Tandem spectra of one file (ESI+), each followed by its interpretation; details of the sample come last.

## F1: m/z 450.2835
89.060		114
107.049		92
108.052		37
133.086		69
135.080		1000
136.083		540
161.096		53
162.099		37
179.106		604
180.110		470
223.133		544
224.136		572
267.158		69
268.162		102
Peaks explained: 267.158 C15H23O4+, 223.133 C13H19O3+, 179.106 C11H15O2+, 161.096 C11H13O+, 135.080 C9H11O+, 107.049 C7H7O+. Ion C25H40NO6+, likely [M+NH4]+ of C25H36O6; structure open. tR 3.8 min.

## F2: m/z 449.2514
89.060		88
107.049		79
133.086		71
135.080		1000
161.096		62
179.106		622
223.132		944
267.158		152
Peaks explained: 267.158 C15H23O4+, 223.132 C13H19O3+, 179.106 C11H15O2+, 135.080 C9H11O+. Ion C25H37O7+, likely [M+H]+ of C25H36O7; structure open. Class: Benzene and substituted derivatives. tR 3.8 min.
Candidates for C25H36O7 [M+H]+, with the chance of each: CC(C)(c1ccc(OCCOCCO)cc1)c1ccc(OCCOCCOCCO)cc1 (in silico) (0.14); CC(C)(c1ccc(OCCOCCO)cc1)c1ccc(OCCOCCO)c(CCO)c1 (0.07); CC(C)(c1ccc(OCCO)cc1)c1ccc(OCCOCCOCCOCCO)cc1 (in silico) (0.05); not listed (0.74)

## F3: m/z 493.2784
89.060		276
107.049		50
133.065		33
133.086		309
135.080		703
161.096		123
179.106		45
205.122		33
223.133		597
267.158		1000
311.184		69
Main product ions: 267.158 C15H23O4+, 223.133 C13H19O3+, 135.080 C9H11O+. Composition C27H41O8+; not identified further. Class: Benzene and substituted derivatives. tR 3.9 min.

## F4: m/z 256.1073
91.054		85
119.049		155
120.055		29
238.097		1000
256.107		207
Peaks explained: 238.097 C14H12N3O+, 119.049 C8H7O+, 91.054 C7H7+. Ion C14H14N3O2+, likely [M+H]+ of C14H13N3O2; structure open. Class: Azoles. tR 3.9 min.
Candidates for C14H13N3O2 [M+H]+, with the chance of each: 2-(benzotriazol-2-yl)-4-(2-hydroxyethyl)phenol, OCCc1ccc(O)c(-n2nc3ccccc3n2)c1 (0.37); 2-(benzotriazol-2-yl)-4-(1-hydroxyethyl)phenol, CC(O)c1ccc(O)c(-n2nc3ccccc3n2)c1 (0.06); 1-[2-(benzotriazol-2-yl)phenyl]ethane-1,1-diol, CC(O)(O)c1ccccc1-n1nc2ccccc2n1 (0.05); 3-(benzotriazol-2-yl)-4-(2-hydroxyethyl)phenol, OCCc1ccc(O)cc1-n1nc2ccccc2n1 (0.04); not listed (0.48)

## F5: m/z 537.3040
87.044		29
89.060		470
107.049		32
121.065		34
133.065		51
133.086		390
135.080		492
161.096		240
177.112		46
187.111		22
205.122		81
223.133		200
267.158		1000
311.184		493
Ion C29H45O9+, likely [M+H]+ of C29H44O9; structure open. Class: Benzene and substituted derivatives. tR 3.9 min.
Candidates for C29H44O9 [M+H]+, with the chance of each: CC(C)(c1ccc(OCCOCCOCCO)cc1)c1ccc(OCCOCCOCCOCCO)cc1 (in silico) (0.19); CC(C)(c1ccc(OCCOCCOCCO)cc1)c1ccc(OCCOCCOCCO)c(CCO)c1 (0.07); not listed (0.74)

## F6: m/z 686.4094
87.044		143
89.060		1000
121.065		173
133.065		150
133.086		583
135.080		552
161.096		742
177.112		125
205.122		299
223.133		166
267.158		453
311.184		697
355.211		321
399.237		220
Main product ions: 311.184 C17H27O5+, 161.096 C11H13O+, 133.086 C6H13O3+, 89.060 C4H9O2+. Ion C35H60NO12+, likely [M+NH4]+ of C35H56O12; structure open. tR 4.0 min.
Candidates for C35H56O12 [M+NH4]+, with the chance of each: CC(C)(c1ccc(OCCOCCOCCOCCOCCO)cc1)c1ccc(OCCOCCOCCOCCOCCO)cc1 (0.18); CC(C)(c1ccc(OCCOCCOCCOCCO)cc1)c1ccc(OCCOCCOCCOCCOCCOCCO)cc1 (in silico) (0.07); not listed (0.75)

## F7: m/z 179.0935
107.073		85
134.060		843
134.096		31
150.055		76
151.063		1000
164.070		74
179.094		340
Unknown. tR 4.3 min.

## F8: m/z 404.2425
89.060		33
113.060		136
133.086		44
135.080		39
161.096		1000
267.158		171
Best ion formula, uncertain: C23H34NO5+. This ion alone may not settle the call. tR 4.5 min.

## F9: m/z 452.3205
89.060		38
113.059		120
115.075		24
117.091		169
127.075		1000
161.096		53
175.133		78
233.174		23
Peaks explained: 127.075 C7H11O2+, 117.091 C6H13O2+, 113.059 C6H9O2+. Ion C22H46NO8+, likely [M+NH4]+ of C22H42O8; structure open. tR 4.5 min.
Candidates for C22H42O8 [M+NH4]+, with the chance of each: C=C(C)C(=O)OCC(C)OCC(C)OCC(C)OCC(C)OCC(C)OCC(C)O (0.21); C=C(C)C(=O)OC(C)COC(C)COC(C)COC(C)COC(C)COC(C)CO (0.15); C=C(C)C(=O)OCCCOCCCOCCCOCCCOCCCOCCCO (0.13); not listed (0.51)

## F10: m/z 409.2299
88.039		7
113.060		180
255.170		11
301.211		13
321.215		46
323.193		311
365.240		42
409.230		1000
Fragments: 365.240 C18H34N2NaO4+, 323.193 C15H28N2NaO4+, 321.215 C16H30N2NaO3+, 113.060 C6H9O2+. Ion C19H34N2NaO6+, likely [M+Na]+ of C19H34N2O6; structure open. Class: Carboxylic acids and derivatives. tR 4.5 min.

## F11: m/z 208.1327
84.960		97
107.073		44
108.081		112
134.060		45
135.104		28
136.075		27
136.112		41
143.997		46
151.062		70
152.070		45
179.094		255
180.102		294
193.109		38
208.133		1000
Fragment formulas: 180.102 C10H14NO2+, 136.112 C9H14N+, 134.060 C8H8NO+. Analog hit: m-Cumenyl methylcarbamate | CNC(=O)Oc1cccc(C(C)C)c1 | [M+H]+ | delta +14.0157 | +CH2. (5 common, 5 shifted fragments) So [M+H]+ of C12H17NO2. The formula is firmer than the structure. tR 4.6 min.

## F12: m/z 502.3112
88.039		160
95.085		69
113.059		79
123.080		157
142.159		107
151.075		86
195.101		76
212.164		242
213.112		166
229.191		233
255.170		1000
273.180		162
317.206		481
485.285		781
Assigned ions: 485.285 C24H41N2O8+, 317.206 C15H29N2O5+, 255.170 C13H23N2O3+, 229.191 C12H25N2O2+, 213.112 C11H17O4+, 212.164 C12H22NO2+. Composition C24H44N3O8+; not identified further. tR 4.7 min.

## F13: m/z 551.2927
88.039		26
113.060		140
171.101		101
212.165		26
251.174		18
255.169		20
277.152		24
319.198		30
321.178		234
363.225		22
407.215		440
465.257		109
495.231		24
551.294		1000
Fragment formulas: 465.257 C22H38N2NaO7+, 407.215 C19H32N2NaO6+, 321.178 C15H26N2NaO4+, 113.060 C6H9O2+. Ion C26H44N2NaO9+, likely [M+Na]+ of C26H44N2O9; structure open. Class: Carboxylic acids and derivatives. tR 4.7 min.

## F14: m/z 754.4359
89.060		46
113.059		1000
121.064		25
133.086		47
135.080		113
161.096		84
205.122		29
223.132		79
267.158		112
Peaks explained: 267.158 C15H23O4+, 223.132 C13H19O3+, 161.096 C11H13O+, 135.080 C9H11O+, 133.086 C6H13O3+, 113.059 C6H9O2+. Ion C39H64NO13+, likely [M+NH4]+ of C39H60O13; structure open. tR 4.8 min.
Candidates for C39H60O13 [M+NH4]+, with the chance of each: C=C(C)C(=O)OCCOCCOCCOc1ccc(C(C)(C)c2ccc(OCCOCCOCCOCCOCCOCCOCCO)cc2)cc1 (in silico) (0.17); not listed (0.83)

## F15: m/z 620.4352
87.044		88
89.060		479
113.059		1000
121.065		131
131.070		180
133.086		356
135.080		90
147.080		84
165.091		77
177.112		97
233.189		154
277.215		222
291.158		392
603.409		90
Main product ions: 113.059 C6H9O2+, 89.060 C4H9O2+. Ion C32H62NO10+, likely [M+NH4]+ of C32H58O10; structure open. Class: Phenol ethers. tR 5.2 min.
Candidates for C32H58O10 [M+NH4]+, with the chance of each: CCCCCCCCc1ccc(OCCOCCOCCOCCOCCOCCOCCOCCOCCO)cc1 (0.38); CC(C)CCCCCc1ccc(OCCOCCOCCOCCOCCOCCOCCOCCOCCO)cc1 (0.08); not listed (0.54)

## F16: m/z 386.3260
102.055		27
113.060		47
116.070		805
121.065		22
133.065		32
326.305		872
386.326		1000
Fragments: 326.305 C20H40NO2+, 116.070 C5H10NO2+, 113.060 C6H9O2+. Composition C22H44NO4+; not identified further. tR 5.4 min.

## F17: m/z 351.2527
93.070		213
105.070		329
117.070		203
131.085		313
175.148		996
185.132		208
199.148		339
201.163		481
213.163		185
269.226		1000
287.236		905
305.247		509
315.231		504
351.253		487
Assigned ions: 305.247 C20H33O2+, 287.236 C20H31O+, 269.226 C20H29+, 175.148 C13H19+. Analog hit: alprostadil | CCCCCC(O)C=CC1C(O)CC(=O)C1CCCCCCC(=O)O | [M+H-H2O]+ | delta +14.0157 | +CH2. 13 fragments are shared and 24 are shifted. Ion formula C21H35O4+. The formula is firmer than the structure. tR 5.4 min.

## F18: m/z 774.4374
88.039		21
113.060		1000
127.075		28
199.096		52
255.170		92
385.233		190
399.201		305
Unknown. tR 5.5 min.

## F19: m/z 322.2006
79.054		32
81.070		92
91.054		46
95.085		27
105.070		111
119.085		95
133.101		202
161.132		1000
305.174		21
Main product ions: 161.132 C12H17+, 133.101 C10H13+, 105.070 C8H9+. Composition C18H28NO4+; not identified further. Class: Prenol lipids. tR 5.5 min.

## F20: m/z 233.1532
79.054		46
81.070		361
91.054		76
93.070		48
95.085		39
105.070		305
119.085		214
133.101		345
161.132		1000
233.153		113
Peaks explained: 161.132 C12H17+, 133.101 C10H13+, 81.070 C6H9+. Composition C15H21O2+; not identified further. Class: Prenol lipids. tR 5.5 min.

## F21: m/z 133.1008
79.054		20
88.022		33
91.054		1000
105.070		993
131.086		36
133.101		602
Fragments: 105.070 C8H9+, 91.054 C7H7+. Composition C10H13+; not identified further. tR 5.5 min.

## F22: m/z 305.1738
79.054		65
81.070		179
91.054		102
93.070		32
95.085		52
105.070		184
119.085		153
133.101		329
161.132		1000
Assigned ions: 161.132 C12H17+, 133.101 C10H13+, 105.070 C8H9+, 81.070 C6H9+. Ion C18H25O4+, likely [M+H]+ of C18H24O4; structure open. Class: Prenol lipids. tR 5.5 min.
Candidates for C18H24O4 [M+H]+, with the chance of each: Tricyclodecanedimethanol diacrylate, C=CC(=O)OCC1CC2CC1C1CCC(COC(=O)C=C)C21 (0.17); C=CC(=O)OCC1CC2CC1C1C(COC(=O)C=C)CCC21 (0.10); C=CC(=O)OCC1CC2C3CCC(COC(=O)C=C)(C3)C2C1 (0.09); C=CC(=O)OCC1CCC2C1C1CCC2(COC(=O)C=C)C1 (0.08); C=CC(=O)OCC1CC2C3CCC(C3)C2C1COC(=O)C=C (0.06); not listed (0.50)

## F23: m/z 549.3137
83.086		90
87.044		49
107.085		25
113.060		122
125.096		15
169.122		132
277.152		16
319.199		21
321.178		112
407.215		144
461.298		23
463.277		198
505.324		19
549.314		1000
Fragment formulas: 463.277 C23H40N2NaO6+, 407.215 C19H32N2NaO6+, 321.178 C15H26N2NaO4+, 169.122 C10H17O2+, 113.060 C6H9O2+, 83.086 C6H11+. Ion C27H46N2NaO8+, likely [M+Na]+ of C27H46N2O8; structure open. Class: Carboxylic acids and derivatives. tR 5.5 min.

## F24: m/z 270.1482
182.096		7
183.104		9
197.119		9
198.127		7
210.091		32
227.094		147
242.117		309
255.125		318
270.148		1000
Fragments: 242.117 C15H16NO2+, 210.091 C14H12NO+. Ion C17H20NO2+, likely [M+H]+ of C17H19NO2; structure open. tR 5.5 min.
Candidates, with the chance of each: ethyl 3-[4-(dimethylamino)phenyl]benzoate, CCOC(=O)c1cccc(-c2ccc(N(C)C)cc2)c1 as [M+H]+ (0.21); ethyl 4-[4-(dimethylamino)phenyl]benzoate, CCOC(=O)c1ccc(-c2ccc(N(C)C)cc2)cc1 as [M+H]+ (0.06); (4-ethoxycarbonylphenyl)-dimethyl-phenylazanium, CCOC(=O)c1ccc([N+](C)(C)c2ccccc2)cc1 as [M]+ (0.04); not listed (0.69)

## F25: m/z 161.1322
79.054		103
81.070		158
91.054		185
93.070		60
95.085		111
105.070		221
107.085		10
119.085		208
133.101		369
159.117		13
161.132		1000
Main product ions: 133.101 C10H13+, 105.070 C8H9+. Composition C12H17+; not identified further. May be an in-source fragment of F22. tR 5.6 min.

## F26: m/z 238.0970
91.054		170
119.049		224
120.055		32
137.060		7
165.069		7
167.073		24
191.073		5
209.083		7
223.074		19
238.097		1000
Fragments: 119.049 C8H7O+, 91.054 C7H7+. Ion C14H12N3O+, likely [M+H]+ of C14H11N3O; structure open. Class: Azoles. tR 5.6 min.
Candidates, with the chance of each: 2-(benzotriazol-2-yl)-4-ethenylphenol, C=Cc1ccc(O)c(-n2nc3ccccc3n2)c1 as [M+H]+ (0.15); 2-(benzotriazol-2-yl)-6-ethenylphenol, C=Cc1cccc(-n2nc3ccccc3n2)c1O as [M+H]+ (0.09); 2-(benzotriazol-2-yl)-5-ethenylphenol, C=Cc1ccc(-n2nc3ccccc3n2)c(O)c1 as [M+H]+ (0.03); 2-(benzotriazol-2-yl)-4-(2-hydroxyethyl)phenol, OCCc1ccc(O)c(-n2nc3ccccc3n2)c1 as [M+H-H2O]+ (0.03); 4-(benzotriazol-2-yl)-2-ethenylphenol, C=Cc1cc(-n2nc3ccccc3n2)ccc1O as [M+H]+ (0.03); not listed (0.67)

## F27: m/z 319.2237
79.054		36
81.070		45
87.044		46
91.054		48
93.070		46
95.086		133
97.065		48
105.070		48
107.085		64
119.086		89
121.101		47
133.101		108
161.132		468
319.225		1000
Composition C18H32NaO3+; not identified further. This ion alone may not settle the call. tR 5.6 min.

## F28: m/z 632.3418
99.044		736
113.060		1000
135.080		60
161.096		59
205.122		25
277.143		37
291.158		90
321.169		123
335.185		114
Fragment formulas: 335.185 C19H27O5+, 321.169 C18H25O5+, 113.060 C6H9O2+, 99.044 C5H7O2+. Ion C34H50NO10+, likely [M+NH4]+ of C34H46O10; structure open. Class: Benzene and substituted derivatives. tR 5.7 min.
Candidates for C34H46O10 [M+NH4]+, with the chance of each: C=CC(=O)OCCOCCOCCOc1ccc(C(C)(C)c2ccc(OCCOCCOCCOC(=O)C(=C)C)cc2)cc1 (in silico) (0.16); not listed (0.84)

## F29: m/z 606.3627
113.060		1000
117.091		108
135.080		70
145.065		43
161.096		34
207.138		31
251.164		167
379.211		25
Fragment formulas: 251.164 C15H23O3+, 135.080 C9H11O+, 117.091 C6H13O2+, 113.060 C6H9O2+. Ion C33H52NO9+, likely [M+NH4]+ of C33H48O9; structure open. Class: Benzene and substituted derivatives. tR 5.7 min.
Candidates for C33H48O9 [M+NH4]+, with the chance of each: C=C(C)C(=O)OCCOCCOCCOc1ccc(C(C)(C)c2ccc(OCCOCCOCCOCC)cc2)cc1 (in silico) (0.09); C=C(C)C(=O)OCCOCCOCCOCCOc1ccc(C(C)(C)c2ccc(OCCOCCOCC)cc2)cc1 (in silico) (0.04); not listed (0.87)

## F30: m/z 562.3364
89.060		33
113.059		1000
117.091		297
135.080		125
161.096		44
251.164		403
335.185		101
Main product ions: 251.164 C15H23O3+, 117.091 C6H13O2+, 113.059 C6H9O2+. Composition C31H48NO8+; not identified further. Class: Benzene and substituted derivatives. tR 5.7 min.

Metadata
Sample origin: Homo sapiens
Mass spectrometer: Q Exactive
Study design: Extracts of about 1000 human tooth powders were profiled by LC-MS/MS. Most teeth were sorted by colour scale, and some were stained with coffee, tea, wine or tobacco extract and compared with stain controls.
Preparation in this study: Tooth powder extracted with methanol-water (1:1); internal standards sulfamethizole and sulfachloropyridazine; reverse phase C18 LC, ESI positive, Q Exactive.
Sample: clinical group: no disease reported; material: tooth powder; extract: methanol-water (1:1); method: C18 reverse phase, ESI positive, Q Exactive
Data set: phase2 1000 teeth
Tags: Teeth, Stains
Repository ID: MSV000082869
